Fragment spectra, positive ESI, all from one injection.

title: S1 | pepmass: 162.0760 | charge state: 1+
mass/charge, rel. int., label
50.0532, 14, 
84.0443, 485, C4H6NO+ (loss of C2H6O3)
97.9540, 18, 
102.0549, 999, C4H8NO2+ (loss of C2H4O2)
121.9657, 17, 
138.9928, 36, 
144.0654, 17, 
162.0763, 307, C6H12NO4+ precursor
END
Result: Composition C6H12NO4+; not identified further. Class: Carboxylic acids and derivatives. RT = 521 s Energy setting: 35.

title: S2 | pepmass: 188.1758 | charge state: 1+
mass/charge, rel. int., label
58.0651, 30, C3H8N+
62.9667, 21, 
72.0443, 33, C3H6NO+
72.0807, 999, C4H10N+ from *CCCCN
100.0757, 798, C5H10NO+ from *CCCNC(C)=O
101.0164, 22, 
117.1023, 88, C5H13N2O+ from *NCCCNC(C)=O
171.1494, 280, C9H19N2O+ (loss of NH3)
177.8078, 23, 
188.1762, 229, C9H22N3O+ precursor
END
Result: [M+H]+, C9H21N3O, CC(=O)NCCCNCCCCN, N1-Acetylspermidine [level 2]. RT = 527 s Energy setting: 35.

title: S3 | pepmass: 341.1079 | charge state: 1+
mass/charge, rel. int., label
61.0284, 439, C2H5O2+
68.1000, 159, 
69.0335, 209, C4H5O+
73.0284, 403, C3H5O2+
85.0284, 888, C4H5O2+
91.0390, 578, C3H7O3+
97.0283, 484, C5H5O2+
115.0390, 545, C5H7O3+
127.0394, 227, C6H7O3+
133.0497, 999, C5H9O4+
145.0499, 350, C6H9O4+
163.0603, 205, C6H11O5+
179.0556, 476, C6H11O6+
179.9670, 156, 
END
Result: Composition C12H21O11+; not identified further. RT = 544 s Energy setting: 35.
Structure candidates for C12H22O12 [M+H-H2O]+, most likely first: Lactobionic acid, O=C(O)C(O)C(O)C(OC1OC(CO)C(O)C(O)C1O)C(O)CO: 26%; melibionic acid, O=C(O)C(O)C(O)C(O)C(O)COC1OC(CO)C(O)C(O)C1O: 5%; other: 69%

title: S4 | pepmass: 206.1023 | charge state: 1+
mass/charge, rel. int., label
55.0178, 219, C3H3O+
63.9503, 32, 
79.0542, 53, C6H7+
82.0650, 237, C5H8N+
83.0492, 34, 
96.0807, 365, C6H10N+
97.0648, 200, C6H9O+
98.0600, 39, 
101.0084, 117, 
107.0492, 92, C7H7O+ (loss of CH9NO4)
110.0600, 999, C6H8NO+ (loss of C2H8O4)
111.0440, 168, C6H7O2+ (loss of C2H9NO3)
119.0190, 243, 
124.0244, 63, C2H6NO5+ (loss of C6H10)
124.0757, 861, C7H10NO+ (loss of CH6O4)
125.0597, 222, C7H9O2+ (loss of CH7NO3)
128.0706, 219, C6H10NO2+ (loss of C2H6O3)
135.0441, 37, 
142.0350, 270, 
142.0864, 143, C7H12NO2+ (loss of CH2O2 + H2O)
152.0707, 828, C8H10NO2+ (loss of 3 H2O)
153.0547, 152, C8H9O3+ (loss of 2 H2O + NH3)
154.0659, 33, 
164.9301, 58, 
170.0812, 616, C8H12NO3+ (loss of 2 H2O)
171.0654, 64, C8H11O4+ (loss of H2O + NH3)
188.0921, 472, C8H14NO4+ (loss of H2O)
206.1025, 624, C8H16NO5+ precursor
END
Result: Ion C8H16NO5+, likely [M+H]+ of C8H15NO5; structure open. RT = 519 s Energy setting: 35.
Structure candidates for C8H15NO5 [M+H]+, most likely first: NC(CCC(=O)O)C(O)CCC(=O)O (in silico): 6%; 3-amino-4-hydroxyoctanedioic acid, NC(CC(=O)O)C(O)CCCC(=O)O: 3%; NC(CCCC(=O)O)C(O)CC(=O)O (in silico): 3%; other: 88%

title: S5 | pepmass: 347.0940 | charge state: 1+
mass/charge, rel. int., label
80.9852, 10, 
84.0807, 49, C5H10N+
97.0759, 32, C5H9N2+
112.0994, 166, 
113.1072, 23, C6H13N2+
120.0116, 17, C3H6NO2S+
152.0378, 23, C4H10NO3S+
164.0377, 26, C5H10NO3S+
192.0564, 48, 
196.0640, 51, C6H14NO4S+
201.9562, 11, 
221.0956, 111, C8H17N2O3S+
236.0836, 13, 
239.1062, 84, C8H19N2O4S+
347.0945, 999, C10H23N2O7S2+ precursor
END
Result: Ion C10H23N2O7S2+, likely [M+H]+ of C10H22N2O7S2; structure open. RT = 481 s Energy setting: 35.
Structure candidates for C10H22N2O7S2 [M+H]+, most likely first: O=S(=O)(O)CCOCCN1CCN(CCS(=O)(=O)O)CC1 (in silico): 21%; O=S(=O)(O)CCOS(=O)(=O)CCN1CCN(CCO)CC1: 5%; other: 74%

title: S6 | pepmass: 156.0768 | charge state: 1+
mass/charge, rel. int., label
56.0494, 29, C3H6N+
58.0651, 105, 
68.0494, 16, C4H6N+ (loss of C2H4N2O2)
81.0446, 25, C4H5N2+ from *Cc1cnc[nH]1
82.0524, 56, 
83.0602, 201, C4H7N2+ from *Cc1cnc[nH]1
86.0963, 25, 
87.0916, 54, 
93.0446, 119, C5H5N2+ (loss of CH5NO2)
95.0603, 64, C5H7N2+ (loss of CH3NO2)
97.0760, 17, 
110.0712, 999, C5H8N3+ histidine immonium
111.0552, 12, C5H7N2O+ (loss of CH3NO)
114.0661, 13, 
115.0865, 25, 
156.0767, 180, C6H10N3O2+ precursor
END
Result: Neutral formula C6H9N3O2 ([M+H]+); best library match histidine, SMILES NC(Cc1cnc[nH]1)C(=O)O. A positional isomer or stereoisomer could give the same spectrum. RT = 554 s Energy setting: 35.

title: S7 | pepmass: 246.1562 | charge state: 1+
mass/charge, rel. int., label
60.0556, 123, 
70.0651, 414, C4H8N+
72.0809, 27, C4H10N+
87.8651, 14, 
88.0756, 15, C4H10NO+
97.0759, 20, C5H9N2+
101.0448, 11, 
112.0869, 97, C5H10N3+
114.0662, 127, C4H8N3O+
114.1026, 17, C5H12N3+
115.0867, 70, C5H11N2O+
116.0706, 236, C5H10NO2+
130.0975, 64, C5H12N3O+
141.1020, 23, C7H13N2O+
143.0810, 13, 
157.1083, 17, C6H13N4O+ (loss of C3H7NO2)
158.0925, 246, C6H12N3O2+ (loss of C3H8N2O)
170.0815, 14, 
175.1192, 480, C6H15N4O2+ (loss of C3H5NO)
176.1000, 14, 
186.1241, 29, C8H16N3O2+ (loss of CH4N2O)
187.1080, 39, C8H15N2O3+ (loss of CH5N3)
198.1575, 13, 
211.1192, 40, C9H15N4O2+ (loss of H2O + NH3)
228.1456, 19, C9H18N5O2+ (loss of H2O)
229.1301, 115, C9H17N4O3+ (loss of NH3)
246.1566, 999, C9H20N5O3+ precursor
END
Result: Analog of C4:0 N-Acyl Arginine (CCCC(=O)NC(CCCN=C(N)N)C(=O)O); mass difference +0.9952, +N -CH. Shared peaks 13, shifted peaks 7. So [M+H]+ of C9H19N5O3. The scaffold is a hypothesis. RT = 549 s Energy setting: 35.

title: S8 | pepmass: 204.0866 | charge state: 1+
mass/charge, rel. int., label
53.0385, 31, 
56.0495, 18, 
60.0443, 44, C2H6NO+
69.0335, 49, C4H5O+
70.0651, 35, 
80.0494, 50, C5H6N+
81.0334, 61, C5H5O+
84.0444, 148, C4H6NO+
96.0443, 322, C5H6NO+
97.0284, 88, C5H5O2+
98.0600, 185, C5H8NO+
99.0439, 27, 
108.0445, 33, 
109.0284, 60, C6H5O2+ (loss of C2H9NO3)
126.0550, 347, C6H8NO2+ (loss of C2H6O3)
127.0390, 25, 
127.9563, 21, 
138.0550, 999, C7H8NO2+ (loss of CH6O3)
143.1625, 31, 
144.0657, 368, C6H10NO3+ (loss of C2H4O2)
145.9669, 27, 
155.8003, 16, 
163.9771, 18, 
168.0657, 72, C8H10NO3+ (loss of 2 H2O)
176.0817, 18, 
186.0766, 64, C8H12NO4+ (loss of H2O)
187.9777, 36, 
204.0869, 50, C8H14NO5+ precursor
END
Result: Composition C8H14NO5+; not identified further. RT = 551 s Energy setting: 35.

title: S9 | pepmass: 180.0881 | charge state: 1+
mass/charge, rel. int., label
56.0496, 18, C3H6N+
56.9649, 17, 
68.0495, 18, C4H6N+
69.0448, 17, C3H5N2+
83.0604, 27, C4H7N2+ (loss of C3H3N3O)
93.0447, 21, C5H5N2+ (loss of C2H5N3O)
95.0604, 39, C5H7N2+ (loss of C2H3N3O)
97.0394, 39, C4H5N2O+ (loss of C3H5N3)
107.0239, 91, C5H3N2O+ (loss of C2H7N3)
108.0559, 22, C5H6N3+ (loss of C2H4N2O)
109.0396, 29, C5H5N2O+ (loss of C2H5N3)
110.0712, 93, C5H8N3+ (loss of C2H2N2O)
112.0869, 17, C5H10N3+ (loss of C2N2O)
121.0396, 27, C6H5N2O+ (loss of CH5N3)
124.0507, 40, C5H6N3O+ (loss of C2H4N2)
125.0346, 156, 
134.0350, 27, C6H4N3O+ (loss of CH6N2)
135.0665, 223, C6H7N4+ (loss of CH3NO)
138.0663, 89, C6H8N3O+ (loss of CH2N2)
139.0615, 81, C5H7N4O+ (loss of C2H3N)
149.0460, 103, C6H5N4O+ (loss of CH5N)
151.0617, 126, C6H7N4O+ (loss of CH3N)
152.0569, 82, C5H6N5O+ (loss of C2H4)
152.0933, 55, C6H10N5+ (loss of CO)
163.0615, 77, C7H7N4O+ (loss of NH3)
164.0568, 18, C6H6N5O+ (loss of CH4)
165.0646, 83, C6H7N5O+•
180.0883, 999, C7H10N5O+ precursor
END
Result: Composition C7H10N5O+; not identified further. RT = 539 s Energy setting: 35.

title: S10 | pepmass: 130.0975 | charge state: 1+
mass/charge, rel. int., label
56.0495, 44, C3H6N+ (loss of C2H6N2O)
57.0699, 92, C4H9+ (loss of CH3N3O)
60.0556, 75, 
70.0651, 999, C4H8N+ (loss of CH4N2O)
71.0491, 150, C4H7O+ (loss of CH5N3)
74.0965, 68, C4H12N+ (loss of CN2O)
84.0444, 70, C4H6NO+ (loss of CH6N2)
84.0808, 439, 
88.0758, 15, 
112.0870, 98, C5H10N3+ (loss of H2O)
130.0977, 221, C5H12N3O+ precursor
END
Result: Composition C5H12N3O+; not identified further. May be an in-source fragment. RT = 552 s Energy setting: 35.

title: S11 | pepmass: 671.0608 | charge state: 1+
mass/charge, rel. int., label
119.0103, 47, C5H4NaO2+
120.9660, 78, 
234.9981, 53, 
249.0488, 18, 
267.0589, 21, 
304.0203, 11, 
347.0257, 999, 
END
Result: Composition C18H26N4NaO18P2+; not identified further. RT = 520 s Energy setting: 35.

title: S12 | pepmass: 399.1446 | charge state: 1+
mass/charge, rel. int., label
69.0334, 17, C4H5O+
74.0236, 15, C2H4NO2+
74.0599, 30, C3H8NO+
75.0262, 16, 
84.0442, 17, C4H6NO+
97.0283, 384, C5H5O2+
101.9908, 13, 
102.0549, 208, C4H8NO2+
134.9178, 14, 
135.9482, 13, 
136.0617, 628, C5H6N5+ protonated adenine
145.0320, 20, C6H9O2S+
145.9891, 14, 
163.0422, 21, C6H11O3S+
214.8163, 13, 
232.0844, 17, 
250.0938, 999, C10H12N5O3+ from *CC1OC(n2cnc3c(N)ncnc32)C(O)C1O
258.3068, 14, 
260.8977, 12, 
264.0905, 50, 
298.0976, 200, C11H16N5O3S+
311.7705, 13, 
320.0994, 13, 
334.9370, 22, 
335.6797, 16, 
339.9294, 18, 
352.9478, 30, 
399.1450, 27, C15H23N6O5S+ precursor
END
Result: [M+H]+, C15H22N6O5S, C[S+](CCC(N)C(=O)[O-])CC1OC(n2cnc3c(N)ncnc32)C(O)C1O, S-adenosyl-L-methionine [level 2] No standard was run, so an isomer is possible. RT = 564 s Energy setting: 35.

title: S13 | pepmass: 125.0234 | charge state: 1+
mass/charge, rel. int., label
51.0229, 45, C4H3+ (loss of C2H2O3)
53.0385, 33, 
55.0178, 55, C3H3O+ (loss of C3H2O2)
68.9970, 102, C3HO2+ (loss of C3H4O)
69.0334, 230, C4H5O+ (loss of C2O2)
79.0177, 62, C5H3O+ (loss of CH2O2)
80.0494, 10, 
83.0126, 40, C4H3O2+ (loss of C2H2O)
83.0602, 11, 
97.0283, 999, C5H5O2+ (loss of CO)
98.9841, 25, 
107.0127, 25, 
107.0603, 24, 
109.0760, 21, 
110.0838, 26, 
125.0233, 240, C6H5O3+ precursor
END
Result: Composition C6H5O3+; not identified further. May be an in-source fragment. RT = 543 s Energy setting: 35.

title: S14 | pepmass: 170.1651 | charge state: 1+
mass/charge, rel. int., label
50.0810, 10, 
53.0287, 12, 
55.0542, 16, 
58.0651, 40, 
70.0651, 16, 
72.0807, 709, C4H10N+ (loss of C5H10N2)
84.0807, 51, C5H10N+ (loss of C4H10N2)
99.0917, 999, C5H11N2+ (loss of C4H9N)
111.0917, 51, C6H11N2+ (loss of C3H9N)
112.1121, 81, C7H14N+ (loss of C2H6N2)
113.1073, 99, C6H13N2+ (loss of C3H7N)
123.8361, 12, 
129.1387, 20, 
152.0715, 17, 
152.1071, 15, 
170.1654, 919, C9H20N3+ precursor
END
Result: Ion C9H20N3+, likely [M+H]+ of C9H19N3; structure open. RT = 514 s Energy setting: 35.

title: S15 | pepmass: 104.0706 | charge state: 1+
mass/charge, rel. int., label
56.0495, 17, 
58.0651, 415, C3H8N+ (loss of CH2O2)
68.0495, 30, 
69.0335, 342, C4H5O+ (loss of H2O + NH3)
86.0601, 214, C4H8NO+ (loss of H2O)
87.0441, 999, C4H7O2+ (loss of NH3)
89.9700, 15, 
104.0706, 117, C4H10NO2+ precursor
END
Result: Composition C4H10NO2+; not identified further. RT = 475 s Energy setting: 35.

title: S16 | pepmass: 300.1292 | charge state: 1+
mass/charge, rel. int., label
57.0335, 131, C3H5O+
61.0284, 70, C2H5O2+
69.0335, 32, 
73.0284, 104, C3H5O2+
85.0284, 643, C4H5O2+
91.0390, 55, C3H7O3+
97.0285, 233, C5H5O2+
99.0439, 30, 
103.0391, 999, C4H7O3+
109.0285, 35, 
115.0390, 63, C5H7O3+
123.0443, 35, 
127.0393, 90, C6H7O3+
139.0391, 88, C7H7O3+
145.0496, 40, 
169.0499, 80, C8H9O4+
181.0497, 25, 
187.0607, 97, C8H11O5+
199.0605, 285, C9H11O5+
200.0169, 24, 
201.0176, 23, 
205.0714, 40, 
211.0607, 44, C10H11O5+ (loss of H11NO4)
229.0714, 156, C10H13O6+ (loss of H9NO3)
247.0815, 60, C10H15O7+ (loss of 2 H2O + NH3)
258.7465, 28, 
265.0926, 188, C10H17O8+ (loss of H2O + NH3)
281.3253, 29, 
END
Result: Ion C10H22NO9+, likely [M+NH4]+ of C10H18O9; structure open. RT = 545 s Energy setting: 35.
Structure candidates for C10H18O9 [M+NH4]+, most likely first: O=CC(O)C(CO)OC1OC(CO)C(O)C(O)C1O (in silico): 8%; OCC1OC(OC2C(O)COC2O)C(O)C(O)C1O: 7%; other: 85%

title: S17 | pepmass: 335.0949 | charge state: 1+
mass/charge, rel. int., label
155.0316, 10, 
185.0424, 15, C6H10NaO5+
317.0850, 247, C11H18NaO9+ (loss of H2O)
335.0955, 999, C11H20NaO10+ precursor
END
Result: Ion C11H20NaO10+, likely [M+Na]+ of C11H20O10; structure open. RT = 476 s Energy setting: 35.
Structure candidates for C11H20O10 [M+Na]+, most likely first: Gaxilose, O=CC(O)C(O)C(CO)OC1OC(CO)C(O)C(O)C1O: 20%; 2-O-b-Galactopyranosyl-xylose, OCC1OC(OC2C(O)OCC(O)C2O)C(O)C(O)C1O: 11%; Galactose-beta-1,4-xylose, OCC1OC(OC2COC(O)C(O)C2O)C(O)C(O)C1O: 9%; beta-Gal-(1->3)-Ara, OCC1OC(OC2C(O)COC(O)C2O)C(O)C(O)C1O: 8%; other: 52%

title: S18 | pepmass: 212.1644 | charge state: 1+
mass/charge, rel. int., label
55.0543, 490, C4H7+
67.0541, 196, C5H7+
69.0699, 550, C5H9+
71.0489, 170, C4H7O+
72.0419, 189, 
76.1046, 173, 
81.0698, 315, C6H9+
83.0856, 439, C6H11+
89.0601, 318, 
91.0541, 384, C7H7+
93.0699, 293, C7H9+
95.0853, 316, C7H11+
97.0648, 372, C6H9O+
98.0324, 187, 
107.0856, 330, C8H11+
108.0807, 454, C7H10N+
111.0805, 262, C7H11O+
117.9595, 203, 
149.1325, 583, C11H17+ (loss of CH5NO2)
166.1594, 772, C11H20N+ (loss of CH2O2)
184.1696, 327, C11H22NO+ (loss of CO)
194.1539, 526, C12H20NO+ (loss of H2O)
195.1230, 410, 
198.9361, 199, 
212.1650, 999, C12H22NO2+ precursor
END
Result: Composition C12H22NO2+; not identified further. RT = 857 s Energy setting: 35.

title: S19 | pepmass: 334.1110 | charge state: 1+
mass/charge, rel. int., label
104.9922, 75, 
139.9372, 26, 
140.9077, 26, 
217.8865, 31, 
244.7342, 25, 
274.0901, 52, C9H17NNaO7+ (loss of C2H4O2)
317.0853, 158, C11H18NaO9+ (loss of NH3)
334.1113, 999, C11H21NNaO9+ precursor
END
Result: Composition C11H21NNaO9+; not identified further. Another ion of the same compound would help confirm this. RT = 486 s Energy setting: 35.

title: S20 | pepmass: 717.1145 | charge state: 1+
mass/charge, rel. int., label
97.0284, 14, 
119.0105, 69, C5H4NaO2+
120.9662, 122, 
136.0618, 39, 
158.0438, 340, C5H5N5Na+
234.9982, 88, 
250.0938, 85, 
272.0757, 25, 
370.0526, 999, 
388.0514, 13, 
END
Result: Composition C20H28N10NaO14P2+; not identified further. RT = 513 s Energy setting: 35.

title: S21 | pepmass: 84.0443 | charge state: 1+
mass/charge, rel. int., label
55.0178, 15, 
56.0494, 494, C3H6N+ (loss of CO)
59.9964, 7, 
84.0444, 999, C4H6NO+ precursor
END
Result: Composition C4H6NO+; not identified further. May be an in-source fragment. RT = 523 s Energy setting: 35.

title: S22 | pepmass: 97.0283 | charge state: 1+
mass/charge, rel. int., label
51.0229, 22, C4H3+ (loss of CH2O2)
53.0386, 16, 
55.0177, 21, C3H3O+ (loss of C2H2O)
56.0494, 29, 
68.9164, 6, 
68.9970, 9, 
69.0334, 404, C4H5O+ (loss of CO)
70.0650, 42, 
71.0126, 88, C3H3O2+ (loss of C2H2)
76.1042, 7, 
79.0178, 10, 
80.0130, 19, 
82.0524, 12, 
89.0324, 6, 
97.0283, 999, C5H5O2+ precursor
END
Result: Formula only (level 4): ion C5H5O2+; adduct uncertain. Possibly an in-source product of S16. RT = 543 s Energy setting: 35.

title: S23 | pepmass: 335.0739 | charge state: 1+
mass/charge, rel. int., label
69.0334, 12, 
75.0440, 18, 
81.0335, 102, C5H5O+
85.0285, 15, 
98.9842, 999, H4O4P+
99.0441, 18, 
109.0285, 135, C6H5O2+
127.0391, 36, 
145.0497, 11, 
155.0104, 13, 
159.9873, 13, 
163.0602, 43, C6H11O5+
172.9147, 23, 
173.0212, 255, C3H10O6P+
252.8813, 81, 
261.0378, 250, C6H14O9P+ (loss of C3H6O2)
270.8921, 231, 
288.9023, 17, 
293.9080, 13, 
317.0854, 116, 
335.0746, 124, C9H20O11P+ precursor
END
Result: Ion C9H20O11P+, likely [M+H]+ of C9H19O11P; structure open. RT = 550 s Energy setting: 35.
Structure candidates for C9H19O11P [M+H]+, most likely first: Glycerylphosphoinositol, O=P(O)(OCC(O)CO)OC1C(O)C(O)C(O)C(O)C1O: 39%; O=P(O)(OCC(O)CO)OC1OC(CO)C(O)C(O)C1O: 4%; O=P(O)(OC(CO)CO)OC1C(O)C(O)C(O)C(O)C1O (in silico): 3%; other: 54%

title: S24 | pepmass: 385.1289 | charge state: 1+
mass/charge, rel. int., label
88.0216, 219, C3H6NS+
97.0285, 18, C5H5O2+
102.0144, 10, 
134.0271, 780, C4H8NO2S+ from *SCCC(N)C(=O)O
136.0619, 999, C5H6N5+ protonated adenine
181.0830, 11, 
242.2830, 11, 
250.0750, 138, 
279.9194, 17, 
310.3171, 10, 
385.1305, 74, C14H21N6O5S+ precursor
END
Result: Putatively S-adenosylhomocysteine (C14H20N6O5S, [M+H]+): Nc1ncnc2c1ncn2C1OC(CSCCC(N)C(=O)O)C(O)C1O. RT = 502 s Energy setting: 35.

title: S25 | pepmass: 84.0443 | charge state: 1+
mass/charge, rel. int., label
56.0494, 470, C3H6N+ (loss of CO)
58.9048, 23, 
75.0714, 28, 
84.0444, 999, C4H6NO+ precursor
END
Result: Composition C4H6NO+; not identified further. May be an in-source fragment. RT = 493 s Energy setting: 35.

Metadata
Organism: Homo sapiens
Acquired on: Thermo Orbitrap Fusion Lumos Tribrid
Material: pre-infusion CD19 CAR-T cells
Clinical group: leukemia
Method: HILIC positive mode
This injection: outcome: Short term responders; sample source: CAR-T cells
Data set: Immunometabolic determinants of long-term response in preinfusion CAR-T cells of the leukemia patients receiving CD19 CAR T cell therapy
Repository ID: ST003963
